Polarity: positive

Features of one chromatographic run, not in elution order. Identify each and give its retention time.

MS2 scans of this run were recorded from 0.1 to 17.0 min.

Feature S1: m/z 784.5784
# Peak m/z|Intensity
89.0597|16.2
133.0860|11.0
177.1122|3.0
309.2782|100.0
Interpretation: C40H82NO13+; most likely C40H78O13 as [M+NH4]+. No structure assigned. Estimated probability 0.98. RT 14.0 min.
Ranked candidates for C40H78O13 [M+NH4]+: CCCCCCCCC=CCCCCCCCC(=O)OCCOCCOCCOCCOCCOCCOCCOCCOCCOCCOCCO (in silico), p=20%; something else, p=80%
Peaks: m/z 309.2782 C20H37O2+; m/z 133.0860 C6H13O3+; m/z 89.0597 C4H9O2+

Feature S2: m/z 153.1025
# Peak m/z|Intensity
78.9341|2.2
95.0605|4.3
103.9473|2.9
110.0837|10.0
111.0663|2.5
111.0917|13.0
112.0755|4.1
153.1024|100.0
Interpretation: Ion formula C8H13N2O+; adduct and structure open. Estimated probability 0.96. RT 15.3 min.
Peaks: m/z 153.1024 C8H13N2O+ (precursor); m/z 112.0755 C6H10NO+ loss of C2H3N; m/z 111.0917 C6H11N2+ loss of C2H2O; m/z 95.0605 C5H7N2+ loss of C3H6O

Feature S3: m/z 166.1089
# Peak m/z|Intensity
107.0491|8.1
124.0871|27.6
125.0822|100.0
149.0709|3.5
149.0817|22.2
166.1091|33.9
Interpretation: Ion formula C7H12N5+; adduct and structure open. Estimated probability 1.00. RT 15.4 min.
Peaks: m/z 166.1091 C7H12N5+ (precursor); m/z 149.0817 C7H9N4+ loss of NH3; m/z 125.0822 C5H9N4+ loss of C2H3N; m/z 124.0871 C6H10N3+ loss of CH2N2

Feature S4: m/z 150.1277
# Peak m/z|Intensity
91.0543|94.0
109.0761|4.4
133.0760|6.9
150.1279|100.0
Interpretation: Ion formula C10H16N+; adduct and structure open. Likely class: Benzene and substituted derivatives. Estimated probability 1.00. RT 15.2 min.
Peaks: m/z 150.1279 C10H16N+ (precursor); m/z 91.0543 C7H7+ loss of C3H9N

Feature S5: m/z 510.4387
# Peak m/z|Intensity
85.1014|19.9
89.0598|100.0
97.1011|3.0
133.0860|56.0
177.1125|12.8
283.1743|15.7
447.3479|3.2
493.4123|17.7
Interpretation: C27H60NO7+; most likely C27H56O7 as [M+NH4]+. No structure assigned. Likely class: Organooxygen compounds. Estimated probability 0.98. RT 14.3 min.
Ranked candidates for C27H56O7 [M+NH4]+: CCCCCCCCCCCCCCCOCCOCCOCCOCCOCCOCCO, p=50%; something else, p=50%
Peaks: m/z 493.4123 C27H57O7+ loss of NH3; m/z 283.1743 C12H27O7+; m/z 85.1014 C6H13+

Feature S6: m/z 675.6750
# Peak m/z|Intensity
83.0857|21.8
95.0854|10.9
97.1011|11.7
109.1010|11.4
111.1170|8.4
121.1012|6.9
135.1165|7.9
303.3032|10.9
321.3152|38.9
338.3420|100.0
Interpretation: Ion formula C44H87N2O2+; adduct and structure open. Estimated probability 0.99. RT 15.1 min.
Peaks: m/z 338.3420 C22H44NO+; m/z 321.3152 C22H41O+; m/z 303.3032 C22H39+; m/z 135.1165 C10H15+; m/z 121.1012 C9H13+; m/z 111.1170 C8H15+; m/z 109.1010 C8H13+; m/z 97.1011 C7H13+; m/z 95.0854 C7H11+; m/z 83.0857 C6H11+

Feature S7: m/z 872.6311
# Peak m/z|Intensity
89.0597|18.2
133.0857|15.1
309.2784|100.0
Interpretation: C44H90NO15+; most likely C44H86O15 as [M+NH4]+. No structure assigned. Estimated probability 0.92. RT 14.0 min.
Ranked candidates for C44H86O15 [M+NH4]+: CCCCCCCCC=CCCCCCCCC(=O)OCCOCCOCCOCCOCCOCCOCCOCCOCCOCCOCCOCCOCCO (in silico), p=20%; something else, p=80%
Peaks: m/z 309.2784 C20H37O2+; m/z 133.0857 C6H13O3+; m/z 89.0597 C4H9O2+

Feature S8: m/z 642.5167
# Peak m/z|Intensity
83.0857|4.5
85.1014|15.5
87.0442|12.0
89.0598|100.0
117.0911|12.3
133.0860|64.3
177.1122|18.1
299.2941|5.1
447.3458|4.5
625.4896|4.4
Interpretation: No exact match. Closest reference: Polidocanol, CCCCCCCCCCCCOCCOCCOCCOCCOCCOCCOCCOCCOCCO ([M+NH4]+ 600.4681), shifted by +42.0470 (+C3H6). (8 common, 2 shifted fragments) Likely C33H68O10, observed as [M+NH4]+. Treat the relationship as a lead only. RT 14.3 min.
Peaks: m/z 625.4896 C33H69O10+ loss of NH3; m/z 299.2941 C19H39O2+; m/z 177.1122 C8H17O4+; m/z 133.0860 C6H13O3+; m/z 117.0911 C6H13O2+; m/z 89.0598 C4H9O2+; m/z 87.0442 C4H7O2+; m/z 85.1014 C6H13+; m/z 83.0857 C6H11+

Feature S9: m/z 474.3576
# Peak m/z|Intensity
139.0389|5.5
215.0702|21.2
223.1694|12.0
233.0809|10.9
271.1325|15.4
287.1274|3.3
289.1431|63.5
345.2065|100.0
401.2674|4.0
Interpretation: Ion formula probably C29H48NO4+. Estimated probability 0.66. RT 13.2 min.
Peaks: m/z 401.2674 C25H37O4+ loss of C4H11N; m/z 345.2065 C21H29O4+; m/z 289.1431 C17H21O4+; m/z 233.0809 C13H13O4+; m/z 223.1694 C14H23O2+; m/z 215.0702 C13H11O3+; m/z 139.0389 C7H7O3+

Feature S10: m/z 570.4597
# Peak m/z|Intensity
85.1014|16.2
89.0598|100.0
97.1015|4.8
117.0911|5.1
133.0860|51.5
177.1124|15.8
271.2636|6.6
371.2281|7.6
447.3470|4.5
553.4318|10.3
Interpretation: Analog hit: Polidocanol | CCCCCCCCCCCCOCCOCCOCCOCCOCCOCCOCCOCCOCCO | [M+NH4]+ | delta -30.0106 | -CH2O. 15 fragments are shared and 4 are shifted. Formula C29H60O9, [M+NH4]+. Treat the relationship as a lead only. RT 13.2 min.
Peaks: m/z 553.4318 C29H61O9+ loss of NH3; m/z 371.2281 C16H35O9+; m/z 271.2636 C17H35O2+; m/z 177.1124 C8H17O4+; m/z 133.0860 C6H13O3+; m/z 117.0911 C6H13O2+; m/z 97.1015 C7H13+; m/z 89.0598 C4H9O2+; m/z 85.1014 C6H13+

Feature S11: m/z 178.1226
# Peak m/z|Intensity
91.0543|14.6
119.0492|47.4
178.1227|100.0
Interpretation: Ion formula C11H16NO+; adduct and structure open. Estimated probability 1.00. RT 15.5 min.
Ranked candidates for C11H16NO [M]+: trimethyl(phenacyl)azanium, C[N+](C)(C)CC(=O)c1ccccc1, p=15%; (2-formylphenyl)methyl-trimethylazanium, C[N+](C)(C)Cc1ccccc1C=O, p=5%; something else, p=80%
Peaks: m/z 178.1227 C11H16NO+ (precursor); m/z 119.0492 C8H7O+ loss of C3H9N; m/z 91.0543 C7H7+ loss of C4H9NO

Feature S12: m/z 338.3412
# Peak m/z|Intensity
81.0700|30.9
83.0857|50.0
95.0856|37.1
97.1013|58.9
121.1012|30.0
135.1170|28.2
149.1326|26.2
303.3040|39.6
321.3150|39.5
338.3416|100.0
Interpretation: C22H44NO+; most likely C22H43NO as [M+H]+. No structure assigned. Likely class: Fatty Acyls. Estimated probability 0.96. RT 15.0 min.
Peaks: m/z 338.3416 C22H44NO+ (precursor); m/z 321.3150 C22H41O+ loss of NH3; m/z 303.3040 C22H39+ loss of H2O + NH3; m/z 149.1326 C11H17+; m/z 135.1170 C10H15+; m/z 121.1012 C9H13+; m/z 97.1013 C7H13+; m/z 95.0856 C7H11+; m/z 83.0857 C6H11+; m/z 81.0700 C6H9+

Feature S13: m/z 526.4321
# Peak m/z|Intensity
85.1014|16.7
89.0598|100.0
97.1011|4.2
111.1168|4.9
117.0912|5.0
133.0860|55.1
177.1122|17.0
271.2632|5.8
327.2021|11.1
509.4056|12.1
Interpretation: C27H60NO8+; most likely C27H56O8 as [M+NH4]+. No structure assigned. Estimated probability 0.96. RT 13.2 min.
Ranked candidates for C27H56O8 [M+NH4]+: CCCCCCCCCCCCCOCCOCCOCCOCCOCCOCCOCCO, p=19%; CCCCCCCCCCCC(C)OCCOCCOCCOCCOCCOCCOCCO (in silico), p=10%; something else, p=71%
Peaks: m/z 509.4056 C27H57O8+ loss of NH3; m/z 327.2021 C14H31O8+; m/z 271.2632 C17H35O2+; m/z 117.0912 C6H13O2+; m/z 111.1168 C8H15+; m/z 97.1011 C7H13+; m/z 85.1014 C6H13+

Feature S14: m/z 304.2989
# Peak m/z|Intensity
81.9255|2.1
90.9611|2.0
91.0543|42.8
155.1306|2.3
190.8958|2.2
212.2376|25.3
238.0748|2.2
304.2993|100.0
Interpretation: Ion formula C21H38N+; adduct and structure open. Likely class: Benzene and substituted derivatives. Estimated probability 1.00. RT 13.8 min.
Peaks: m/z 304.2993 C21H38N+ (precursor); m/z 212.2376 C14H30N+ loss of C7H8; m/z 91.0543 C7H7+

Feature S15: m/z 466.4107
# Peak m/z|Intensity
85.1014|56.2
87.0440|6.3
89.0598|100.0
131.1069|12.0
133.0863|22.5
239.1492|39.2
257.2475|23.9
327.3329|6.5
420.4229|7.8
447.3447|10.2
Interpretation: C25H56NO6+; most likely C25H52O6 as [M+NH4]+. No structure assigned. Likely class: Organooxygen compounds. Estimated probability 0.91. RT 13.8 min.
Ranked candidates for C25H52O6 [M+NH4]+: CCCCCCCCCCCCOCCOCCOCC(C)OCC(C)OCC(C)O (in silico), p=11%; CCCCCCCCCCCCOCC(C)OCC(C)OCC(C)OCCOCCO, p=6%; something else, p=83%
Peaks: m/z 239.1492 C10H23O6+; m/z 131.1069 C7H15O2+; m/z 87.0440 C4H7O2+; m/z 85.1014 C6H13+

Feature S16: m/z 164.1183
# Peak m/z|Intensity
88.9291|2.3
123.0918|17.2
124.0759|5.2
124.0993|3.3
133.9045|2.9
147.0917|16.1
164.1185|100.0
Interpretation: Ion formula C9H14N3+; adduct and structure open. Estimated probability 1.00. RT 15.3 min.
Peaks: m/z 164.1185 C9H14N3+ (precursor); m/z 147.0917 C9H11N2+ loss of NH3; m/z 123.0918 C7H11N2+ loss of C2H3N

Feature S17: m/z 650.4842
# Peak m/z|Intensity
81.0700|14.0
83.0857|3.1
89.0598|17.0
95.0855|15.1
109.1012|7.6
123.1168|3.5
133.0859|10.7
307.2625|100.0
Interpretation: C34H68NO10+; most likely C34H64O10 as [M+NH4]+. No structure assigned. Estimated probability 0.94. RT 13.3 min.
Ranked candidates for C34H64O10 [M+NH4]+: CCCCCC=CCC=CCCCCCCCC(=O)OCCOCCOCCOCCOCCOCCOCCOCCO (in silico), p=19%; something else, p=81%
Peaks: m/z 307.2625 C20H35O2+; m/z 109.1012 C8H13+; m/z 95.0855 C7H11+; m/z 81.0700 C6H9+

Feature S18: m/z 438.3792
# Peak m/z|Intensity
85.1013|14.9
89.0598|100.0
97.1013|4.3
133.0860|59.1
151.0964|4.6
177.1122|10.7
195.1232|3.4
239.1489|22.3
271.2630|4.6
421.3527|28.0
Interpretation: C23H52NO6+; most likely C23H48O6 as [M+NH4]+. No structure assigned. Likely class: Organooxygen compounds. Estimated probability 0.99. RT 13.3 min.
Ranked candidates for C23H48O6 [M+NH4]+: 2-[2-[2-[2-(2-tridecoxyethoxy)ethoxy]ethoxy]ethoxy]ethanol, CCCCCCCCCCCCCOCCOCCOCCOCCOCCO, p=30%; something else, p=70%
Peaks: m/z 421.3527 C23H49O6+ loss of NH3; m/z 239.1489 C10H23O6+; m/z 151.0964 C6H15O4+; m/z 97.1013 C7H13+; m/z 85.1013 C6H13+

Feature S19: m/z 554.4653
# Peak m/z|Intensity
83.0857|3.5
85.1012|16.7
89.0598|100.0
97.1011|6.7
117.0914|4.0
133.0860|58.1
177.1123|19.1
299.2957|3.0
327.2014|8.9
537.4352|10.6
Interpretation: C29H64NO8+; most likely C29H60O8 as [M+NH4]+. No structure assigned. Likely class: Organooxygen compounds. Estimated probability 0.99. RT 14.3 min.
Ranked candidates for C29H60O8 [M+NH4]+: CCCCCCCCCCCCCCCOCCOCCOCCOCCOCCOCCOCCO, p=48%; something else, p=52%
Peaks: m/z 537.4352 C29H61O8+ loss of NH3; m/z 327.2014 C14H31O8+; m/z 117.0914 C6H13O2+; m/z 97.1011 C7H13+; m/z 85.1012 C6H13+

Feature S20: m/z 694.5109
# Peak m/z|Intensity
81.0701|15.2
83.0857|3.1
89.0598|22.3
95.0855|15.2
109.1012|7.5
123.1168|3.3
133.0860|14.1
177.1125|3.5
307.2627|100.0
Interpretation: C36H72NO11+; most likely C36H68O11 as [M+NH4]+. No structure assigned. Estimated probability 0.93. RT 13.2 min.
Ranked candidates for C36H68O11 [M+NH4]+: CCCCCC=CCC=CCCCCCCCC(=O)OCCOCCOCCOCCOCCOCCOCCOCCOCCO (in silico), p=22%; something else, p=78%
Peaks: m/z 307.2627 C20H35O2+; m/z 133.0860 C6H13O3+; m/z 109.1012 C8H13+; m/z 95.0855 C7H11+; m/z 89.0598 C4H9O2+; m/z 81.0701 C6H9+

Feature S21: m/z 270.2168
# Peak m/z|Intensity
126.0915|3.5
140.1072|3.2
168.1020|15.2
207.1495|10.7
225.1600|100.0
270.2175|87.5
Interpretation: C14H28N3O2+; most likely C14H27N3O2 as [M+H]+. No structure assigned. Estimated probability 0.90. RT 15.5 min.
Peaks: m/z 270.2175 C14H28N3O2+ (precursor); m/z 225.1600 C12H21N2O2+ loss of C2H7N; m/z 207.1495 C12H19N2O+ loss of C2H9NO; m/z 168.1020 C9H14NO2+

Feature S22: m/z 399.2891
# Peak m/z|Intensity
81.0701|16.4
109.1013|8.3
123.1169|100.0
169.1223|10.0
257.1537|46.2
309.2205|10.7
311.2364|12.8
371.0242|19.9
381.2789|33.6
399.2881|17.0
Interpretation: Ion formula C26H39O3+; adduct and structure open. Estimated probability 0.99. RT 13.3 min.
Peaks: m/z 399.2881 C26H39O3+ (precursor); m/z 381.2789 C26H37O2+ loss of H2O; m/z 311.2364 C22H31O+ loss of C4H8O2; m/z 309.2205 C22H29O+ loss of C4H10O2; m/z 257.1537 C17H21O2+; m/z 169.1223 C10H17O2+; m/z 123.1169 C9H15+; m/z 109.1013 C8H13+; m/z 81.0701 C6H9+

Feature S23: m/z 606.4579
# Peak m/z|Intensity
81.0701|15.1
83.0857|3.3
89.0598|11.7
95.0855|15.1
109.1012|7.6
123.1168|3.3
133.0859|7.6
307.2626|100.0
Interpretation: C32H64NO9+; most likely C32H60O9 as [M+NH4]+. No structure assigned. Likely class: Fatty Acyls. Estimated probability 0.90. RT 13.3 min.
Ranked candidates for C32H60O9 [M+NH4]+: CCCCCC=CCC=CCCCCCCCC(=O)OCCOCCOCCOCCOCCOCCOCCO (in silico), p=18%; something else, p=82%
Peaks: m/z 307.2626 C20H35O2+; m/z 109.1012 C8H13+; m/z 95.0855 C7H11+; m/z 81.0701 C6H9+

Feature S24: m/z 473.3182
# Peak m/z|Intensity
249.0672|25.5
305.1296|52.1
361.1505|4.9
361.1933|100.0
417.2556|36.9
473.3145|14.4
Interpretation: C29H46O3P+; most likely C29H45O3P as [M+H]+. No structure assigned. Estimated probability 0.92. RT 14.3 min.
Ranked candidates for C29H45O3P [M+H]+: CC(C)(C)c1ccc(OP(C)(=O)Oc2ccc(C(C)(C)C)cc2C(C)(C)C)c(C(C)(C)C)c1, p=25%; bis(2,4-ditert-butylphenyl) methyl phosphite, COP(Oc1ccc(C(C)(C)C)cc1C(C)(C)C)Oc1ccc(C(C)(C)C)cc1C(C)(C)C, p=14%; Cc1cc(C(C)(C)C)c(OP(O)Oc2ccc(C(C)(C)C)cc2C(C)(C)C)c(C(C)(C)C)c1, p=11%; something else, p=50%
Peaks: m/z 473.3145 C29H46O3P+ (precursor); m/z 417.2556 C25H38O3P+ loss of C4H8; m/z 361.1933 C21H30O3P+; m/z 305.1296 C17H22O3P+; m/z 249.0672 C13H14O3P+

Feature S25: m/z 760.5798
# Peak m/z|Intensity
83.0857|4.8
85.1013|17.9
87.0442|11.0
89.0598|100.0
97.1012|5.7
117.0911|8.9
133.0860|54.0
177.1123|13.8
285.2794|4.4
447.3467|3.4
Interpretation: C38H82NO13+; most likely C38H78O13 as [M+NH4]+. No structure assigned. Likely class: Organooxygen compounds. Estimated probability 0.97. RT 13.7 min.
Ranked candidates for C38H78O13 [M+NH4]+: CCCCCCCCCCCCCCOCCOCCOCCOCCOCCOCCOCCOCCOCCOCCOCCOCCO, p=30%; something else, p=70%
Peaks: m/z 285.2794 C18H37O2+; m/z 177.1123 C8H17O4+; m/z 133.0860 C6H13O3+; m/z 117.0911 C6H13O2+; m/z 97.1012 C7H13+; m/z 89.0598 C4H9O2+; m/z 87.0442 C4H7O2+; m/z 85.1013 C6H13+; m/z 83.0857 C6H11+

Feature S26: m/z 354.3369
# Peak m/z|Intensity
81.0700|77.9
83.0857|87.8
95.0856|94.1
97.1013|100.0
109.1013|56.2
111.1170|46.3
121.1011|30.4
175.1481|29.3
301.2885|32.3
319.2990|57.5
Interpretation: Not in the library, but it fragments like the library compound (NCCCCCCCCCCCCCCCC(=O)C1CCCCC1) offset by +15.9949 = +O. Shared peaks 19, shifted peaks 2. That gives C22H43NO2 ([M+H]+). The scaffold is a hypothesis. RT 14.8 min.
Peaks: m/z 319.2990 C22H39O+ loss of H2O + NH3; m/z 121.1011 C9H13+; m/z 111.1170 C8H15+; m/z 109.1013 C8H13+; m/z 97.1013 C7H13+; m/z 95.0856 C7H11+; m/z 83.0857 C6H11+; m/z 81.0700 C6H9+

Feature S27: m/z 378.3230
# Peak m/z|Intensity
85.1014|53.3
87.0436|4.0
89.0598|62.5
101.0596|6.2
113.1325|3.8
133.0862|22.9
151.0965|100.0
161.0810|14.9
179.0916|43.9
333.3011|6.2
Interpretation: C20H44NO5+; most likely C20H40O5 as [M+NH4]+. No structure assigned. Estimated probability 0.96. RT 13.3 min.
Ranked candidates for C20H40O5 [M+NH4]+: CCCCCCCCCCCCCOCCOCCOCCOC=O (in silico), p=18%; something else, p=82%
Peaks: m/z 333.3011 C19H41O4+ loss of CH3NO; m/z 179.0916 C7H15O5+; m/z 161.0810 C7H13O4+; m/z 151.0965 C6H15O4+; m/z 101.0596 C5H9O2+; m/z 87.0436 C4H7O2+; m/z 85.1014 C6H13+

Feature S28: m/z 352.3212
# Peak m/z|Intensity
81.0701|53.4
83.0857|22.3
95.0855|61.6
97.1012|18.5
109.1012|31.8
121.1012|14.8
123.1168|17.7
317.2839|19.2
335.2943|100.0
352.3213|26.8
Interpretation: Ion formula C22H42NO2+; adduct and structure open. Possibly formed in the source. Estimated probability 1.00. RT 13.5 min.
Peaks: m/z 352.3213 C22H42NO2+ (precursor); m/z 335.2943 C22H39O2+ loss of NH3; m/z 317.2839 C22H37O+ loss of H2O + NH3; m/z 123.1168 C9H15+; m/z 121.1012 C9H13+; m/z 109.1012 C8H13+; m/z 97.1012 C7H13+; m/z 95.0855 C7H11+; m/z 83.0857 C6H11+; m/z 81.0701 C6H9+

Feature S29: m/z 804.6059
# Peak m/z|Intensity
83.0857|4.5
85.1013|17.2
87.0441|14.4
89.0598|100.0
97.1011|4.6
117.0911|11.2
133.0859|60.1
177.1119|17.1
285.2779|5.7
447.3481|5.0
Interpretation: C40H86NO14+; most likely C40H82O14 as [M+NH4]+. No structure assigned. Likely class: Organooxygen compounds. Estimated probability 0.93. RT 13.7 min.
Ranked candidates for C40H82O14 [M+NH4]+: CCCCCCCCCCCCCCOCCOCCOCCOCCOCCOCCOCCOCCOCCOCCOCCOCCOCCO, p=49%; something else, p=51%
Peaks: m/z 285.2779 C18H37O2+; m/z 177.1119 C8H17O4+; m/z 133.0859 C6H13O3+; m/z 117.0911 C6H13O2+; m/z 97.1011 C7H13+; m/z 89.0598 C4H9O2+; m/z 87.0441 C4H7O2+; m/z 85.1013 C6H13+; m/z 83.0857 C6H11+

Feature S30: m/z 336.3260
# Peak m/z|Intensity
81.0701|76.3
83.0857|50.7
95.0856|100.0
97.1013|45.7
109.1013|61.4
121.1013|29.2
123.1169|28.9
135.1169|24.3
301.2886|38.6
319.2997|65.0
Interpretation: C22H42NO+; most likely C22H41NO as [M+H]+. No structure assigned. Estimated probability 0.95. RT 13.2 min.
Peaks: m/z 319.2997 C22H39O+ loss of NH3; m/z 301.2886 C22H37+ loss of H2O + NH3; m/z 135.1169 C10H15+; m/z 123.1169 C9H15+; m/z 121.1013 C9H13+; m/z 109.1013 C8H13+; m/z 97.1013 C7H13+; m/z 95.0856 C7H11+; m/z 83.0857 C6H11+; m/z 81.0701 C6H9+

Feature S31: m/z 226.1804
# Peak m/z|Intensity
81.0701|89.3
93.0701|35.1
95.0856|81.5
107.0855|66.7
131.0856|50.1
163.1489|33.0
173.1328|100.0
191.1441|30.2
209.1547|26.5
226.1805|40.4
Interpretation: Ion formula C13H24NO2+; adduct and structure open. Estimated probability 1.00. RT 14.5 min.
Peaks: m/z 226.1805 C13H24NO2+ (precursor); m/z 209.1547 C13H21O2+ loss of NH3; m/z 191.1441 C13H19O+ loss of H2O + NH3; m/z 173.1328 C13H17+ loss of 2 H2O + NH3; m/z 163.1489 C12H19+ loss of CH5NO2; m/z 131.0856 C10H11+ loss of C3H13NO2; m/z 107.0855 C8H11+; m/z 95.0856 C7H11+; m/z 93.0701 C7H9+; m/z 81.0701 C6H9+

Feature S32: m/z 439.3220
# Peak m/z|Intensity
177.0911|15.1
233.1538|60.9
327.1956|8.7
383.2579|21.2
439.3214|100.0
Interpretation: C29H43O3+; most likely C29H42O3 as [M+H]+. No structure assigned. Estimated probability 0.99. RT 13.5 min.
Ranked candidates for C29H42O3 [M+H]+: bis(3,5-ditert-butyl-4-hydroxyphenyl)methanone, CC(C)(C)c1cc(C(=O)c2cc(C(C)(C)C)c(O)c(C(C)(C)C)c2)cc(C(C)(C)C)c1O, p=30%; (2,4-ditert-butylphenyl) 3,5-ditert-butyl-4-hydroxybenzoate, CC(C)(C)c1ccc(OC(=O)c2cc(C(C)(C)C)c(O)c(C(C)(C)C)c2)c(C(C)(C)C)c1, p=22%; bis(2,6-ditert-butyl-4-hydroxyphenyl)methanone, CC(C)(C)c1cc(O)cc(C(C)(C)C)c1C(=O)c1c(C(C)(C)C)cc(O)cc1C(C)(C)C, p=7%; bis(2,5-ditert-butyl-4-hydroxyphenyl)methanone, CC(C)(C)c1cc(C(=O)c2cc(C(C)(C)C)c(O)cc2C(C)(C)C)c(C(C)(C)C)cc1O, p=4%; bis(2,3-ditert-butyl-4-hydroxyphenyl)methanone, CC(C)(C)c1c(O)ccc(C(=O)c2ccc(O)c(C(C)(C)C)c2C(C)(C)C)c1C(C)(C)C, p=4%; something else, p=33%
Peaks: m/z 439.3214 C29H43O3+ (precursor); m/z 383.2579 C25H35O3+ loss of C4H8; m/z 327.1956 C21H27O3+; m/z 233.1538 C15H21O2+; m/z 177.0911 C11H13O2+
